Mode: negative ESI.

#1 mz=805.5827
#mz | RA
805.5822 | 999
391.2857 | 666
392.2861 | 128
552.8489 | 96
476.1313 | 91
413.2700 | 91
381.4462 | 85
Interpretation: Unassigned. RT 13.0 min. Collision energy 30.

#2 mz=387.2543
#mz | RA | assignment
387.2539 | 999 | C24H35O4- precursor
343.2645 | 102 | C23H35O2-
67.9233 | 43 | 
107.0499 | 16 | C7H7O-
369.2420 | 15 | C24H33O3-
217.1597 | 13 | C15H21O-
325.2548 | 10 | 
317.1151 | 7 | 
341.2470 | 7 | C23H33O2-
123.0813 | 7 | C8H11O-
259.2380 | 7 | 
216.2242 | 6 | 
189.1446 | 6 | 
224.1496 | 6 | 
104.9858 | 5 | 
124.9637 | 5 | 
Interpretation: Ion formula C24H35O4-; adduct and structure open. RT 12.9 min. Collision energy 30.

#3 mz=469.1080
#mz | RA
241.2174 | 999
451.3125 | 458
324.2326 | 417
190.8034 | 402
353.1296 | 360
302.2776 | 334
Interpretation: No annotation. RT 13.0 min. Collision energy 30.

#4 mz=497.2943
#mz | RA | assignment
96.9600 | 999 | HO4S-
497.2953 | 854 | C27H45O6S- precursor
413.2680 | 36 | 
479.3372 | 30 | 
115.0402 | 17 | 
Interpretation: Likely formula C27H46O6S ([M-H]-, ion C27H45O6S-). RT 13.0 min. Collision energy 30.
Structure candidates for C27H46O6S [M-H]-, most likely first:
  CC(C)CCCC(CO)C1CCC2C3CC=C4C(O)C(OS(=O)(=O)O)CCC4(C)C3CCC12C (0.07)
  CC(C)CCCC(COS(=O)(=O)O)C1CCC2C3CC=C4C(O)C(O)CCC4(C)C3CCC12C (0.07)
  CC(C)C(CCC(C)C1CCC2C3C(O)CC4CC(=O)CCC4(C)C3CCC12C)OS(=O)(=O)O (in silico) (0.03)
  not listed (0.83)

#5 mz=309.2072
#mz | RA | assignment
309.2070 | 999 | C18H29O4- precursor
291.1960 | 288 | C18H27O3-
247.2067 | 222 | C17H27O-
67.8902 | 160 | 
265.2170 | 70 | C17H29O2-
67.8863 | 62 | 
121.0290 | 59 | C7H5O2-
261.1480 | 38 | 
209.1184 | 35 | C12H17O3-
248.2127 | 32 | 
181.0416 | 30 | 
144.9249 | 29 | 
50.0424 | 28 | 
86.0690 | 26 | 
Interpretation: Likely formula C18H30O4 ([M-H]-, ion C18H29O4-). RT 13.0 min. Collision energy 30.

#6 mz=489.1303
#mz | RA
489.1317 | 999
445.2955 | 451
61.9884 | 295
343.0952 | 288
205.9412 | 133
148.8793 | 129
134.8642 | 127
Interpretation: Unknown. RT 12.8 min. Collision energy 30.

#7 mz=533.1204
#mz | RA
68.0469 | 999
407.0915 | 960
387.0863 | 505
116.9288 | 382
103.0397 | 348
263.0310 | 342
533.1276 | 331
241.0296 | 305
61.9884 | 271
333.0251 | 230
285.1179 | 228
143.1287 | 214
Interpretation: Not annotated. RT 13.1 min. Collision energy 30.

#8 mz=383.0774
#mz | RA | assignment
383.0768 | 999 | C20H15O8- precursor
121.0293 | 931 | C7H5O2-
313.0714 | 241 | C17H13O6-
339.0870 | 166 | C19H15O6-
311.0927 | 153 | C18H15O5-
191.0349 | 144 | C10H7O4-
225.0555 | 139 | C14H9O3-
295.0607 | 116 | C17H11O5-
251.0712 | 47 | C16H11O3-
181.0658 | 35 | 
149.0241 | 24 | 
122.0328 | 19 | 
147.0451 | 18 | 
217.0511 | 16 | 
314.0782 | 12 | 
340.0919 | 12 | 
223.0759 | 11 | 
269.0827 | 10 | 
Interpretation: Likely formula C20H16O8 ([M-H]-, ion C20H15O8-). RT 12.7 min. Collision energy 30.
Structure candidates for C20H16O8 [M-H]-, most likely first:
  O=C1OCCOC(=O)c2ccc(cc2)C(=O)OCCOC(=O)c2ccc1cc2 (0.34)
  O=C1OCCOC(=O)c2ccccc2C(=O)OCCOC(=O)c2ccccc21 (0.15)
  O=C1OCCOC(=O)c2cccc(c2)C(=O)OCCOC(=O)c2cccc1c2 (0.09)
  not listed (0.42)

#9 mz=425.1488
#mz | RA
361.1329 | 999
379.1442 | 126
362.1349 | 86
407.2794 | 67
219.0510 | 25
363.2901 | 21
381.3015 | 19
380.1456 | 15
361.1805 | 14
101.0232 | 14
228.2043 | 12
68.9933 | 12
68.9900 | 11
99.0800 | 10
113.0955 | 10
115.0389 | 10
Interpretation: No annotation. RT 12.7 min. Collision energy 30.

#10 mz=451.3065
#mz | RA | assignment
451.3051 | 999 | C26H43O6- precursor
407.3168 | 803 | C25H43O4-
129.0918 | 117 | C7H13O2-
408.3180 | 92 | 
433.2957 | 84 | C26H41O5-
277.2176 | 81 | C18H29O2-
61.9883 | 79 | 
407.2668 | 52 | 
115.0399 | 47 | C5H7O3-
283.2645 | 45 | C18H35O2-
279.2350 | 41 | 
60.0464 | 40 | 
59.0137 | 39 | C2H3O2-
313.7151 | 36 | 
99.0810 | 36 | C6H11O-
85.0860 | 32 | 
Interpretation: Likely formula C26H44O6 ([M-H]-, ion C26H43O6-). RT 12.8 min. Collision energy 30.

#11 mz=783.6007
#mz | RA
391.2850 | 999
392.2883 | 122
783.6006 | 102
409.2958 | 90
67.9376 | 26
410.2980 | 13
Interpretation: No confident match or formula. RT 13.0 min. Collision energy 30.

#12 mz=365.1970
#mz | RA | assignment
319.1915 | 999 | C19H27O4-
150.0683 | 226 | C9H10O2-•
365.1946 | 128 | C20H29O6- precursor
163.0762 | 115 | C10H11O2-
67.9362 | 107 | 
79.9573 | 73 | 
275.2025 | 56 | C18H27O2-
320.1961 | 48 | 
141.9590 | 20 | 
66.0962 | 19 | 
112.9234 | 17 | 
83.0129 | 17 | 
116.9551 | 16 | 
222.1742 | 16 | 
99.0820 | 15 | 
Interpretation: Ion formula C20H29O6-; adduct and structure open. RT 12.7 min. Collision energy 30.

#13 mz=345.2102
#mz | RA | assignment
345.2102 | 999 | C18H33O4S- precursor
197.1177 | 71 | C11H17O3-
201.0951 | 56 | C10H17O2S-
171.1025 | 45 | C9H15O3-
129.0742 | 26 | C7H13S-
74.9908 | 26 | C2H3OS-
167.1072 | 20 | C10H15O2-
293.2107 | 18 | 
327.1987 | 17 | C18H31O3S-
147.0848 | 15 | C7H15OS-
155.0899 | 10 | C9H15S-
93.0566 | 10 | 
63.0725 | 8 | 
107.0802 | 8 | 
98.0189 | 8 | 
Interpretation: Likely formula C18H34O4S ([M-H]-, ion C18H33O4S-). RT 12.6 min. Collision energy 30.

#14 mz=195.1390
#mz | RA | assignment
195.1388 | 999 | C12H19O2- precursor
167.1441 | 60 | C11H19O-
92.9286 | 50 | 
111.0811 | 25 | C7H11O-
179.1077 | 18 | C11H15O2-
109.0656 | 16 | C7H9O-
146.8851 | 12 | 
71.9803 | 11 | 
Interpretation: Likely formula C12H20O2 ([M-H]-, ion C12H19O2-). RT 12.7 min. Collision energy 30.

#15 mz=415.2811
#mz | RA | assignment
415.2809 | 999 | C21H39N2O6- precursor
99.0562 | 370 | C4H7N2O-
87.0562 | 286 | C3H7N2O-
141.0668 | 254 | C6H9N2O2-
173.0565 | 224 | C6H9N2O4-
74.0247 | 215 | C2H4NO2-
385.2704 | 203 | C20H37N2O5-
129.0667 | 139 | C5H9N2O2-
117.0668 | 95 | C4H9N2O2-
104.0351 | 72 | C3H6NO3-
159.0775 | 60 | C6H11N2O3-
131.0459 | 51 | C4H7N2O3-
98.0245 | 45 | C4H4NO2-
116.0352 | 34 | C4H6NO3-
328.2493 | 34 | C18H34NO4-
367.2599 | 26 | C20H35N2O4-
310.2381 | 17 | C18H32NO3-
113.0353 | 16 | C4H5N2O2-
Interpretation: Ion formula C21H39N2O6-; adduct and structure open. Likely class: Carboxylic acids and derivatives. RT 13.1 min. Collision energy 30.

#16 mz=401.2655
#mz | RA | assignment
401.2648 | 999 | C20H37N2O6- precursor
99.0562 | 335 | C4H7N2O-
87.0562 | 307 | C3H7N2O-
141.0667 | 199 | C6H9N2O2-
371.2544 | 196 | C19H35N2O5-
74.0246 | 193 | C2H4NO2-
173.0564 | 181 | C6H9N2O4-
129.0668 | 128 | C5H9N2O2-
67.9220 | 84 | 
117.0669 | 72 | C4H9N2O2-
104.0352 | 64 | C3H6NO3-
131.0461 | 58 | C4H7N2O3-
314.2331 | 46 | C17H32NO4-
98.0244 | 44 | C4H4NO2-
116.0347 | 37 | C4H6NO3-
159.0770 | 33 | C6H11N2O3-
383.2519 | 19 | 
353.2451 | 17 | C19H33N2O4-
Interpretation: Likely formula C20H38N2O6 ([M-H]-, ion C20H37N2O6-). RT 12.8 min. Collision energy 30.
Structure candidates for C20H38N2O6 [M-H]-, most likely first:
  CCCCCCCCCCCCC(O)CC(=O)NCC(=O)NC(CO)C(=O)O (in silico) (0.12)
  CC(C)CCCCCCCCCC(O)CC(=O)NCC(=O)NC(CO)C(=O)O (in silico) (0.03)
  not listed (0.85)

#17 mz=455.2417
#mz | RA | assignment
227.2016 | 999 | C14H27O2-
455.2411 | 647 | C20H40O9P- precursor
152.9956 | 206 | C3H6O5P-
228.2049 | 49 | 
227.0321 | 47 | C6H12O7P-
78.9588 | 47 | O3P-
437.3276 | 34 | 
419.3159 | 19 | 
171.0068 | 19 | 
393.3381 | 19 | 
366.9252 | 17 | 
352.2687 | 16 | 
75.0108 | 13 | 
Interpretation: Level 3: LPG 14:0 | C20H41O9P | [M-H]-. RT 13.1 min. Collision energy 30.

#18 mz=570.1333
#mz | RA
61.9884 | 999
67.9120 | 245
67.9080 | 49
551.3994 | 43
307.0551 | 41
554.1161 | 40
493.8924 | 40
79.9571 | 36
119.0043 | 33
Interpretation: Unknown. RT 12.9 min. Collision energy 30.

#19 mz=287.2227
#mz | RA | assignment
287.2225 | 999 | C16H31O4- precursor
59.0138 | 439 | C2H3O2-
227.2020 | 62 | C14H27O2-
155.1440 | 30 | C10H19O-
241.2169 | 28 | C15H29O2-
269.2122 | 25 | C16H29O3-
85.0657 | 22 | C5H9O-
115.0760 | 16 | 
96.9597 | 12 | 
285.2052 | 12 | 
183.1371 | 12 | 
84.9907 | 12 | 
225.1857 | 11 | 
267.1971 | 11 | 
102.1412 | 11 | 
185.7947 | 10 | 
Interpretation: Ion formula C16H31O4-; adduct and structure open. RT 12.6 min. Collision energy 30.

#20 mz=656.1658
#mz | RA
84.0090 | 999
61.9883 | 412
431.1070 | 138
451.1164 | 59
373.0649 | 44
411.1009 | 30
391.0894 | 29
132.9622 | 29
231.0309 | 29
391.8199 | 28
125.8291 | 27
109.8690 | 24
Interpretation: Unknown. RT 13.0 min. Collision energy 30.

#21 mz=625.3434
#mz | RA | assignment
341.1086 | 999 | C12H21O11-
89.0243 | 424 | C3H5O3-
255.2326 | 399 | C16H31O2-
579.3383 | 375 | C28H51O12-
59.0138 | 232 | C2H3O2-
71.0138 | 230 | C3H3O2-
179.0559 | 215 | C6H11O6-
113.0242 | 201 | C5H5O3-
119.0348 | 188 | C4H7O4-
101.0242 | 160 | C4H5O3-
323.0982 | 147 | C12H19O10-
161.0455 | 82 | C6H9O5-
83.0138 | 68 | C4H3O2-
143.0345 | 63 | C6H7O4-
87.0087 | 60 | C3H3O3-
580.3406 | 55 | 
342.1127 | 46 | 
131.0347 | 43 | C5H7O4-
Interpretation: Ion formula C29H53O14-; adduct and structure open. RT 13.2 min. Collision energy 30.

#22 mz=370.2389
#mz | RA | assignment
370.2382 | 999 | C23H32NO3- precursor
297.1495 | 264 | C19H21O3-
148.0529 | 176 | C9H8O2-•
108.0213 | 86 | C6H4O2-•
271.1711 | 70 | C18H23O2-
98.0243 | 44 | C4H4NO2-
122.0369 | 37 | C7H6O2-•
161.0609 | 19 | C10H9O2-
253.1598 | 16 | C18H21O-
214.0175 | 15 | 
352.0569 | 14 | 
154.0260 | 14 | 
248.1339 | 12 | 
167.1895 | 12 | 
Interpretation: Ion formula probably C23H32NO3-. RT 13.0 min. Collision energy 30.

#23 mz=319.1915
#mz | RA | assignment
319.1913 | 999 | C19H27O4- precursor
150.0685 | 467 | C9H10O2-•
163.0764 | 269 | C10H11O2-
275.2015 | 126 | C18H27O2-
149.0607 | 35 | C9H9O2-
304.1683 | 29 | 
135.0449 | 17 | 
260.1780 | 16 | 
121.0291 | 15 | 
176.0839 | 14 | 
151.0721 | 14 | 
136.0527 | 14 | 
155.1078 | 12 | 
274.1938 | 12 | 
307.1902 | 12 | 
165.0913 | 10 | 
301.1804 | 9 | 
164.0807 | 7 | 
Interpretation: Ion formula C19H27O4-; adduct and structure open. RT 12.7 min. Collision energy 30.

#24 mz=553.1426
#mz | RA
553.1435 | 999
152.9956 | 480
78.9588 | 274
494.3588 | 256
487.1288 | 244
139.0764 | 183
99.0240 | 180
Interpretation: No annotation. RT 13.1 min. Collision energy 30.

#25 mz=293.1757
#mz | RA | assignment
293.1771 | 999 | C17H25O4- precursor
193.1595 | 960 | C13H21O-
221.1551 | 319 | C14H21O2-
249.1849 | 284 | C16H25O2-
236.1059 | 210 | C13H16O4-•
96.9599 | 183 | 
192.1161 | 179 | C12H16O2-•
136.0892 | 164 | C9H12O-•
220.1470 | 67 | 
224.9371 | 47 | 
136.9805 | 40 | 
180.9688 | 37 | 
Interpretation: Precursor ion composition C17H25O4-; no structure assigned. RT 12.8 min. Collision energy 30.

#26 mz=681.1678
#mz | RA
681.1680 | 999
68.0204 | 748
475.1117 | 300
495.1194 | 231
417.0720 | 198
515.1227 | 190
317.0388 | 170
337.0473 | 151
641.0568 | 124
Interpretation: No annotation. RT 13.1 min. Collision energy 30.

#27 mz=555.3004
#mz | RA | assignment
555.2960 | 999 | C29H47O8S- precursor
79.9573 | 379 | 
475.3421 | 341 | C29H47O5-
163.0766 | 168 | C10H11O2-
311.2580 | 64 | C19H35O3-
476.3433 | 49 | 
243.0318 | 45 | 
61.9880 | 44 | 
533.2213 | 29 | 
57.0260 | 26 | 
68.9845 | 22 | 
Interpretation: Ion formula C29H47O8S-; adduct and structure open. RT 13.1 min. Collision energy 30.

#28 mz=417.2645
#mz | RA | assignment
417.2642 | 999 | C25H37O5- precursor
355.2637 | 79 | C24H35O2-
361.2382 | 34 | C22H33O4-
371.2592 | 26 | C24H35O3-
399.2523 | 24 | C25H35O4-
356.2674 | 10 | 
301.2164 | 9 | C20H29O2-
60.9930 | 8 | CHO3-
301.9493 | 7 | 
130.1594 | 5 | 
208.9974 | 5 | 
Interpretation: Ion formula C25H37O5-; adduct and structure open. RT 12.8 min. Collision energy 30.

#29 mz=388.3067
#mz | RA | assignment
388.3068 | 999 | C21H42NO5- precursor
88.0401 | 100 | C3H6NO2-
255.2320 | 81 | C16H31O2-
132.0663 | 49 | C5H10NO3-
225.2220 | 42 | C15H29O-
82.0661 | 41 | C5H8N-
370.2964 | 40 | C21H40NO4-
161.0966 | 21 | C11H13O-
296.8240 | 19 | 
Interpretation: Likely formula C21H43NO5 ([M-H]-, ion C21H42NO5-). RT 12.9 min. Collision energy 30.

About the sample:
Acquired on: Thermo Scientific Q Exactive Plus
Accession: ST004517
